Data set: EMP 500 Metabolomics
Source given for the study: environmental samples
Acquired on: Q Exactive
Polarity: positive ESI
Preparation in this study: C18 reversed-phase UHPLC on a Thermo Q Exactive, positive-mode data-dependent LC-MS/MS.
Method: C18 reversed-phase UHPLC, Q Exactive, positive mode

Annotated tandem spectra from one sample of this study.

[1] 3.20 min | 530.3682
55.0184 2 C3H3O+
58.0656 15 C3H8N+
60.0812 4 C3H10N+
67.0546 5 C5H7+
69.0700 2 C5H9+
81.0702 5 C6H9+
85.0285 2 C4H5O2+
91.0543 4 C7H7+
93.0699 5 C7H9+
95.0854 3 C7H11+
99.0805 2 C6H11O+
100.1120 16 C6H14N+
105.0699 2 C8H9+
109.1012 9 C8H13+
121.1011 2 C9H13+
131.0857 2 C10H11+
133.1012 3 C10H13+
144.1019 12 C7H14NO2+
147.1170 2 C11H15+
162.1122 6 C7H16NO3+
236.1492 29 C10H22NO5+
416.2633 4 C21H38NO7+ (C7H14O lost)
430.2799 18 C22H40NO7+ (C6H12O lost)
431.2829 3
494.3476 9 C28H48NO6+ (2 H2O lost)
512.3583 25 C28H50NO7+ (H2O lost)
513.3630 3
530.3688 100 C28H52NO8+ precursor
ID: C28H52NO8+; most likely C28H51NO8 as [M+H]+. No structure assigned.

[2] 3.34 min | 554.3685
58.0656 19 C3H8N+
59.0734 8
60.0814 4 C3H10N+
67.0548 3 C5H7+
79.0544 5 C6H7+
81.0699 5 C6H9+
91.0543 4 C7H7+
93.0704 3 C7H9+
95.0854 2 C7H11+
100.1120 15 C6H14N+
105.0701 2 C8H9+
109.1014 1 C8H13+
116.1074 3 C6H14NO+
117.0702 3 C9H9+
129.0706 2 C10H9+
131.0859 3 C10H11+
144.1017 15 C7H14NO2+
160.0970 2 C7H14NO3+
162.1128 6 C7H16NO3+
234.1344 3 C10H20NO5+
236.1493 26 C10H22NO5+
290.1594 6 C13H24NO6+
344.2060 6 C17H30NO6+
454.2803 22 C24H40NO7+ (C6H12O lost)
455.2849 2
518.3466 4 C30H48NO6+ (2 H2O lost)
536.3582 19 C30H50NO7+ (H2O lost)
554.3691 100 C30H52NO8+ precursor
ID: C30H52NO8+; most likely C30H51NO8 as [M+H]+. No structure assigned.

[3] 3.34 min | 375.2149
67.0546 8 C5H7+
71.0858 5 C5H11+
79.0545 5 C6H7+
81.0701 12 C6H9+
83.0856 4 C6H11+
91.0543 7 C7H7+
93.0698 8 C7H9+
95.0491 5 C6H7O+
95.0856 9 C7H11+
99.0804 4 C6H11O+
105.0695 6 C8H9+
107.0857 8 C8H11+
109.1013 16 C8H13+
117.0698 7 C9H9+
119.0854 11 C9H11+
121.1012 5 C9H13+
131.0854 7 C10H11+
133.1012 6 C10H13+
145.1013 5 C11H13+
159.0808 5 C11H11O+
161.0963 5 C11H13O+
175.1484 8 C13H19+
185.1328 7 C14H17+ (C6H15NaO5 lost)
203.1434 6 C14H19O+ (C6H13NaO4 lost)
221.1539 11 C14H21O2+ (C6H11NaO3 lost)
303.2300 7 C18H32NaO2+ (C2O3 lost)
357.2045 10 C20H30NaO4+ (H2O lost)
375.2147 100 C20H32NaO5+ precursor
ID: The ion is C20H32NaO5+.

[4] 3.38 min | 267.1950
55.0547 16 C4H7+
57.0704 43 C4H9+
67.0546 19 C5H7+
73.0286 12
79.0544 19 C6H7+ (C10H20O3 lost)
81.0701 29 C6H9+ (C10H18O3 lost)
83.0491 10 C5H7O+ (C11H20O2 lost)
83.0856 12 C6H11+ (C10H16O3 lost)
85.0649 34 C5H9O+ (C11H18O2 lost)
89.0596 12
91.0544 21 C7H7+ (C9H20O3 lost)
93.0702 21 C7H9+ (C9H18O3 lost)
95.0491 13 C6H7O+ (C10H20O2 lost)
95.0856 34 C7H11+ (C9H16O3 lost)
97.1012 11 C7H13+ (C9H14O3 lost)
105.0697 13 C8H9+ (C8H18O3 lost)
107.0857 15 C8H11+ (C8H16O3 lost)
109.1011 13 C8H13+ (C8H14O3 lost)
119.0853 12 C9H11+ (C7H16O3 lost)
121.1012 18 C9H13+ (C7H14O3 lost)
123.0806 29 C8H11O+ (C8H16O2 lost)
125.0962 13 C8H13O+ (C8H14O2 lost)
133.1010 15 C10H13+ (C6H14O3 lost)
135.1163 9 C10H15+ (C6H12O3 lost)
137.0962 55 C9H13O+ (C7H14O2 lost)
147.1168 16 C11H15+ (C5H12O3 lost)
249.1849 89 C16H25O2+ (H2O lost)
267.1950 100 C16H27O3+ precursor
ID: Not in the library, but it fragments like FA 18:3;O offset by -28.0313 = -C2H4. Formula C16H26O3, [M+H]+. The link is tentative.

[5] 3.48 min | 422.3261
79.0544 6 C6H7+
81.0700 5 C6H9+
88.1121 6 C5H14N+
91.0544 4
93.0700 4
100.1120 4
105.0700 6 C8H9+
121.1013 3
131.0857 4
149.0955 6 C10H13O+
158.1540 6 C9H20NO+
200.2005 8 C12H26NO+
278.2112 11 C17H28NO2+ (C8H16O2 lost)
296.2214 100 C17H30NO3+ (C8H14O lost)
297.2254 9
422.3276 15 C25H44NO4+ precursor
ID: The ion is best explained as C25H44NO4+.

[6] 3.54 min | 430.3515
58.0656 19 C3H8N+
60.0449 5 C2H6NO+
67.0544 3
71.0856 4
74.0602 4 C3H8NO+
81.0700 4 C6H9+
88.1118 3
130.1227 100 C7H16NO+
230.2116 62 C13H28NO2+
231.2144 4
254.2106 4
268.2262 5 C16H30NO2+ (C8H18O3 lost)
286.2371 26 C16H32NO3+ (C8H16O2 lost)
412.3419 19 C24H46NO4+ (H2O lost)
430.3537 37 C24H48NO5+ precursor
ID: Ion formula probably C24H48NO5+.

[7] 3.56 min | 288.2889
55.0547 1 C4H7+
57.0703 8 C4H9+
70.0654 4
71.0858 6 C5H11+
81.0700 2 C6H9+
83.0856 3 C6H11+
85.1012 4 C6H13+
88.0757 10
91.0539 1
93.0697 1 C7H9+ (C10H29NO2 lost)
102.0551 3
102.0912 1
105.0696 2
106.0863 25
116.0706 8
118.1224 4
119.0854 2
121.1011 1 C9H13+ (C8H25NO2 lost)
131.0852 1
133.1011 1
145.1009 2
149.0593 2
159.1166 1
191.1060 1
270.2423 2
270.2787 1 C17H36NO+ (H2O lost)
271.1681 2
288.2887 100 C17H38NO2+ precursor
ID: The ion is C17H38NO2+.

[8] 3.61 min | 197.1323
67.0547 10 C5H7+ (C10H10 lost)
69.0701 2 C5H9+ (C10H8 lost)
73.0287 6
74.9312 5
79.0545 7 C6H7+ (C9H10 lost)
81.0700 10 C6H9+ (C9H8 lost)
91.0544 9 C7H7+ (C8H10 lost)
95.0491 6
95.0855 3 C7H11+ (C8H6 lost)
105.0698 7 C8H9+ (C7H8 lost)
107.0856 2 C8H11+ (C7H6 lost)
113.9638 2
117.0699 7 C9H9+ (C6H8 lost)
119.0858 12 C9H11+ (C6H6 lost)
123.1168 2
126.9558 2
129.0699 10 C10H9+ (C5H8 lost)
131.0853 3 C10H11+ (C5H6 lost)
133.1012 5 C10H13+ (C5H4 lost)
133.9683 3
141.0701 15 C11H9+ (C4H8 lost)
147.1167 2 C11H15+ (C4H2 lost)
155.0855 16 C12H11+ (C3H6 lost)
167.0855 3 C13H11+ (C2H6 lost)
169.1014 26 C13H13+ (C2H4 lost)
179.1068 6
182.1091 15 C14H14+•
197.1326 100 C15H17+ precursor
ID: The ion is C15H17+.

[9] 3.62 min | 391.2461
57.0704 3 C4H9+
67.0546 1 C5H7+
71.0859 6 C5H11+
79.0545 2 C6H7+
81.0701 2 C6H9+
91.0541 2 C7H7+
93.0700 2 C7H9+
95.0856 1 C7H11+
99.0805 1 C6H11O+
105.0699 1 C8H9+
107.0857 1 C8H11+
117.0699 2 C9H9+
119.0858 1 C9H11+
131.0856 1 C10H11+
143.0853 1 C11H11+
145.1013 1 C11H13+
149.0234 25 C8H5O3+
150.0270 1
151.1122 1 C10H15O+
157.1017 1 C12H13+
167.0340 3 C8H7O4+
169.1011 1 C13H13+
373.2364 2 C23H33O4+ (H2O lost)
391.2464 100 C23H35O5+ precursor
ID: Ion formula probably C23H35O5+.

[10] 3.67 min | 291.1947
67.0546 29 C5H7+
69.0702 27 C5H9+
79.0544 42 C6H7+
81.0700 100 C6H9+
91.0543 31 C7H7+
93.0699 39 C7H9+ (C11H18O3 lost)
95.0855 33 C7H11+ (C11H16O3 lost)
105.0699 32 C8H9+ (C10H18O3 lost)
107.0855 35 C8H11+ (C10H16O3 lost)
109.0648 35 C7H9O+ (C11H18O2 lost)
109.1012 43 C8H13+ (C10H14O3 lost)
117.0699 28 C9H9+ (C9H18O3 lost)
119.0855 34 C9H11+ (C9H16O3 lost)
121.1012 27 C9H13+ (C9H14O3 lost)
123.0804 27 C8H11O+ (C10H16O2 lost)
129.0699 21 C10H9+ (C8H18O3 lost)
131.0856 43 C10H11+ (C8H16O3 lost)
133.1011 25 C10H13+ (C8H14O3 lost)
145.1012 31 C11H13+ (C7H14O3 lost)
147.1169 20 C11H15+ (C7H12O3 lost)
149.0962 42 C10H13O+ (C8H14O2 lost)
157.1013 24 C12H13+ (C6H14O3 lost)
159.1169 23 C12H15+ (C6H12O3 lost)
161.0960 20 C11H13O+ (C7H14O2 lost)
171.1168 28 C13H15+ (C5H12O3 lost)
175.1117 27 C12H15O+ (C6H12O2 lost)
273.1846 47 C18H25O2+ (H2O lost)
291.1947 46 C18H27O3+ precursor
ID: Level 3: related to FA 18:4;O, with -H2 (-2.0157 Da). That gives C18H26O3 ([M+H]+). Reads as two fewer hydrogens (one more ring or double bond). The scaffold is a hypothesis.

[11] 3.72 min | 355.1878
67.0546 3 C5H7+
69.0702 2 C5H9+
73.0287 2 C3H5O2+
79.0544 4 C6H7+
81.0699 5 C6H9+
89.0599 3
91.0544 3 C7H7+
93.0699 4 C7H9+
95.0856 4 C7H11+
97.0648 2 C6H9O+
105.0700 4 C8H9+
107.0492 2 C7H7O+
107.0856 3 C8H11+
109.1013 2 C8H13+
117.0700 2 C9H9+
119.0856 4 C9H11+
123.0807 3 C8H11O+
129.0700 2 C10H9+
131.0857 4 C10H11+
133.1008 3 C10H13+
135.0804 2 C9H11O+
143.0854 2 C11H11+
145.1014 4 C11H13+
147.0805 2 C10H11O+
151.0754 3 C9H11O2+
285.1090 3 C15H18NaO4+ (C5H10 lost)
337.1766 12 C20H26NaO3+ (H2O lost)
355.1882 100 C20H28NaO4+ precursor
ID: C20H28NaO4+; most likely C20H28O4 as [M+Na]+. No structure assigned.

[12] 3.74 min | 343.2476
55.0547 15 C4H7+
67.0546 10 C5H7+
69.0702 4 C5H9+
79.0545 7 C6H7+
81.0701 12 C6H9+
83.0857 26 C6H11+
93.0699 7 C7H9+
95.0492 22 C6H7O+
95.0855 6 C7H11+
97.1013 49 C7H13+
107.0856 15 C8H11+
109.1013 5 C8H13+
111.0805 5 C7H11O+
115.1118 4 C7H15O+
119.0858 5 C9H11+
125.0962 57 C8H13O+
135.0805 7 C9H11O+
145.1012 6 C11H13+ (C8H22O5 lost)
149.0963 10 C10H13O+ (C9H22O4 lost)
153.0912 22 C9H13O2+ (C10H22O3 lost)
163.1119 14 C11H15O+ (C8H20O4 lost)
171.1021 12 C9H15O3+ (C10H20O2 lost)
189.1123 53 C9H17O4+ (C10H18O lost)
205.1229 5
223.1331 23
275.2003 19 C18H27O2+ (CH8O3 lost)
293.2108 100 C18H29O3+ (CH6O2 lost)
294.2141 9
ID: C19H35O5+; most likely C19H34O5 as [M+H]+. No structure assigned. Likely class: Fatty Acyls.

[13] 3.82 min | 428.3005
67.0546 40 C5H7+
71.0859 95 C5H11+
79.0545 42 C6H7+
81.0701 46 C6H9+
91.0543 58 C7H7+
93.0700 50 C7H9+
95.0855 36 C7H11+
99.0805 68 C6H11O+
105.0699 45 C8H9+
117.0700 100 C9H9+
119.0858 55 C9H11+
129.0699 63 C10H9+
131.0857 75 C10H11+
135.0806 39 C9H11O+
141.0699 56 C11H9+
141.1274 46 C9H17O+
143.0857 54 C11H11+
145.1013 56 C11H13+
155.0857 56 C12H11+
157.1014 56 C12H13+
159.1171 48 C12H15+
169.1013 74 C13H13+
171.1169 37 C13H15+
173.1328 40 C13H17+
183.1170 60 C14H15+
185.1327 44 C14H17+
187.1118 65 C13H15O+
293.1744 47
ID: C23H42NO6+; most likely C23H38O6 as [M+NH4]+. No structure assigned.

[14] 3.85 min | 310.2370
55.0547 42 C4H7+
57.0340 29 C3H5O+
67.0546 57 C5H7+
69.0703 83 C5H9+
71.0859 33 C5H11+
79.0545 38 C6H7+
81.0701 100 C6H9+
83.0857 52 C6H11+
89.0598 23
91.0544 30 C7H7+
93.0700 52 C7H9+
95.0856 72 C7H11+
97.0648 30 C6H9O+
97.1015 46 C7H13+
105.0698 35 C8H9+
107.0855 49 C8H11+
109.1016 44 C8H13+
119.0855 31 C9H11+ (C9H21NO3 lost)
121.1012 53 C9H13+ (C9H19NO3 lost)
133.1014 30 C10H13+ (C8H19NO3 lost)
135.1169 38 C10H15+ (C8H17NO3 lost)
145.1014 25 C11H13+ (C7H19NO3 lost)
149.0963 27 C10H13O+ (C8H19NO2 lost)
173.1328 23
177.1277 30 C12H17O+ (C6H15NO2 lost)
193.1221 29 C12H17O2+ (C6H15NO lost)
275.2006 42 C18H27O2+ (H2O + NH3 lost)
291.1950 27
ID: The ion is C18H32NO3+.

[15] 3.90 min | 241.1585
67.0546 3 C5H7+ (C12H14O lost)
71.0495 6 C4H7O+ (C13H14 lost)
81.0701 5 C6H9+ (C11H12O lost)
91.0543 4 C7H7+ (C10H14O lost)
93.0700 4 C7H9+ (C10H12O lost)
95.0856 3 C7H11+ (C10H10O lost)
117.0698 3 C9H9+ (C8H12O lost)
129.0699 10 C10H9+ (C7H12O lost)
131.0858 4 C10H11+ (C7H10O lost)
141.0701 5 C11H9+ (C6H12O lost)
143.0856 3 C11H11+ (C6H10O lost)
145.1014 4 C11H13+ (C6H8O lost)
155.0858 7 C12H11+ (C5H10O lost)
157.1015 13 C12H13+ (C5H8O lost)
159.0806 2 C11H11O+ (C6H10 lost)
159.1171 3 C12H15+ (C5H6O lost)
167.0858 6 C13H11+ (C4H10O lost)
169.1015 5 C13H13+ (C4H8O lost)
171.1170 6 C13H15+ (C4H6O lost)
181.1013 20 C14H13+ (C3H8O lost)
185.1327 3 C14H17+ (C3H4O lost)
195.1169 6 C15H15+ (C2H6O lost)
197.1326 13 C15H17+ (C2H4O lost)
199.1481 3 C15H19+ (C2H2O lost)
213.1635 4 C16H21+ (CO lost)
223.1485 42 C17H19+ (H2O lost)
224.1520 3
241.1589 100 C17H21O+ precursor
ID: The ion is C17H21O+.

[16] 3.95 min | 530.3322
67.0546 40 C5H7+
79.0544 31 C6H7+
81.0700 51 C6H9+
91.0542 38 C7H7+
93.0699 46 C7H9+
95.0855 49 C7H11+
105.0699 58 C8H9+
107.0855 36 C8H11+
109.1012 33 C8H13+
119.0856 57 C9H11+
121.1012 58 C9H13+
131.0855 31 C10H11+
133.1012 59 C10H13+
135.1168 46 C10H15+
145.1012 27 C11H13+
147.1168 60 C11H15+
149.1326 36 C11H17+
159.1169 43 C12H15+
161.1325 100 C12H17+
163.1482 26 C12H19+
171.1169 41 C13H15+
173.1326 35 C13H17+
175.1482 69 C13H19+
185.1325 29 C14H17+
199.1481 24 C15H19+
241.1950 83 C18H25+
259.2054 85 C18H27O+
351.2534 27 C21H35O4+ (C6H13NO5 lost)
ID: C27H48NO9+; most likely C27H44O9 as [M+NH4]+. No structure assigned.

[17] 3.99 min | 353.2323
67.0546 8 C5H7+
79.0544 10 C6H7+
81.0700 45 C6H9+
83.0857 7 C6H11+
91.0542 8 C7H7+
93.0699 9 C7H9+
95.0856 46 C7H11+
105.0700 17 C8H9+
107.0855 7 C8H11+
109.0648 6 C7H9O+
111.0441 10 C6H7O2+
119.0856 12 C9H11+
123.0805 100 C8H11O+
131.0856 7 C10H11+
133.0648 6 C9H9O+
133.1012 9 C10H13+
137.0962 52 C9H13O+
147.0804 11 C10H11O+
151.0755 43 C9H11O2+
155.1067 25 C9H15O2+ (C11H18O3 lost)
161.0962 40 C11H13O+ (C9H20O4 lost)
165.0912 11 C10H13O2+ (C10H20O3 lost)
179.1068 16 C11H15O2+ (C9H18O3 lost)
189.0911 11 C12H13O2+ (C8H20O3 lost)
207.1016 6 C12H15O3+ (C8H18O2 lost)
271.1691 10 C18H23O2+ (C2H10O3 lost)
289.1796 10 C18H25O3+ (C2H8O2 lost)
303.1949 12 C19H27O3+ (CH6O2 lost)
ID: The ion is C20H33O5+.

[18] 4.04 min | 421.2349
59.0607 1
81.0701 1 C6H9+
118.0386 1
131.0852 1 C10H11+
266.1280 2 C16H19NaO2+•
267.1355 12 C16H20NaO2+ (C9H14O2 lost)
268.1390 1
329.1712 2 C18H26NaO4+ (C7H8 lost)
421.2349 100 C25H34NaO4+ precursor
ID: C25H34NaO4+; most likely C25H34O4 as [M+Na]+. No structure assigned.

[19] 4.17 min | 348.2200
57.0339 15 C3H5O+
67.0545 14 C5H7+
79.0544 5 C6H7+
81.0700 6 C6H9+
85.0649 22 C5H9O+
91.0542 9 C7H7+
93.0699 5 C7H9+
95.0491 35 C6H7O+
95.0855 4 C7H11+
96.0525 4
105.0699 6 C8H9+
109.0648 12 C7H9O+
113.0597 100 C6H9O2+
114.0631 13
117.0698 8 C9H9+
119.0856 4
129.0698 4 C10H9+
131.0855 7 C10H11+
135.0804 4
141.0698 6 C11H9+
143.0856 6 C11H11+
145.1012 10 C11H13+
157.1012 3
159.1168 5 C12H15+ (C5H19NO4S lost)
161.0961 3
169.1013 10 C13H13+ (C4H21NO4S lost)
181.1010 3
187.1117 9 C13H15O+ (C4H19NO3S lost)
ID: Best formula C17H33NO4S as [M+H]+; not identified further.

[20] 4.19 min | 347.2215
57.0339 12
67.0546 14 C5H7+
79.0544 7 C6H7+
81.0700 13 C6H9+
85.0648 21 C5H9O+
91.0542 11 C7H7+
93.0699 9 C7H9+
95.0491 34 C6H7O+
95.0855 6 C7H11+
105.0699 9 C8H9+
109.0648 17 C7H9O+
113.0597 100 C6H9O2+
117.0700 9 C9H9+
119.0856 7 C9H11+
121.0647 5 C8H9O+
129.0698 5 C10H9+
131.0855 9 C10H11+
133.1011 5 C10H13+
135.0804 6 C9H11O+
141.0696 6
143.0855 7 C11H11+
145.1011 14 C11H13+
157.1012 6 C12H13+ (C9H18O4 lost)
159.1168 7 C12H15+ (C9H16O4 lost)
165.0910 7 C10H13O2+ (C11H18O2 lost)
169.1012 15 C13H13+ (C8H18O4 lost)
187.1117 13 C13H15O+ (C8H16O3 lost)
347.2166 27
ID: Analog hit: 21-hydroxyprogesterone64-85-7 | CC12CCC(=O)C=C1CCC1C2CCC2(C)C(C(=O)CO)CCC12 | [M+H]+ | delta +15.9949 | +O. That gives C21H30O4 ([M+H]+). Treat the relationship as a lead only.
